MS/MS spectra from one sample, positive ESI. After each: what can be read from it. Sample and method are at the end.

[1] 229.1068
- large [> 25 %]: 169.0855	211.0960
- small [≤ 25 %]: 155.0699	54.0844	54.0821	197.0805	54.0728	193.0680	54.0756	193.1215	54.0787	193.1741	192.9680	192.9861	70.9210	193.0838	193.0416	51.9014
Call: The ion is C11H17O5+. Elutes at 5.0 min.
Annotated peaks: 211.0960 = C11H15O4+ (H2O lost); 197.0805 = C10H13O4+ (CH4O lost); 169.0855 = C9H13O3+ (C2H4O2 lost); 155.0699 = C8H11O3+ (C3H6O2 lost)
Possible structures for C11H16O5 [M+H]+ (probability): dimethyl (E)-2-(2-oxopropyl)hex-2-enedioate, COC(=O)CCC=C(CC(C)=O)C(=O)OC 0.12; COC(=O)C1CC2OC2C(C)C1C(=O)OC 0.05; Jatamanin i, COC1OC(=O)C2C3CC(O)C2(C)OCC13 0.05; other 0.78

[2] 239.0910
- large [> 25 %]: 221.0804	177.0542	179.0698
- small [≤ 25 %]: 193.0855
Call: C12H15O5+; most likely C12H14O5 as [M+H]+. No structure assigned. Elutes at 5.0 min.
Annotated peaks: 221.0804 = C12H13O4+ (H2O lost); 179.0698 = C10H11O3+ (C2H4O2 lost); 177.0542 = C10H9O3+ (C2H6O2 lost)

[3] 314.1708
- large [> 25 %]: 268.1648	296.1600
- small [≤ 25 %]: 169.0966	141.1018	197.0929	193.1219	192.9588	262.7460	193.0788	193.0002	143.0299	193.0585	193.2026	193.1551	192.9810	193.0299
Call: C14H24N3O5+; most likely C14H23N3O5 as [M+H]+. No structure assigned. Elutes at 5.0 min.
Annotated peaks: 296.1600 = C14H22N3O4+ (H2O lost); 268.1648 = C13H22N3O3+ (CH2O2 lost); 193.1219 = C12H17O2+; 169.0966 = C8H13N2O2+; 141.1018 = C7H13N2O+
Possible structures for C14H23N3O5 [M+H]+ (probability): CCC1(CC)NC(=O)N(CC(=O)NC(C(=O)O)C(C)C)C1=O 0.13; other 0.87

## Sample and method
Organism or sample type: Homo sapiens
Mass spectrometer: LTQ Orbitrap
Treatment: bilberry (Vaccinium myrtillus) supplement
Time: 24 h
Material: urine
Method: positive ionization, DDA, LTQ Orbitrap
Study: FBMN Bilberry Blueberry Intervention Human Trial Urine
Tags: Metabolomics, Clinical trial, Human Urine, High Resolution LC-MS
MassIVE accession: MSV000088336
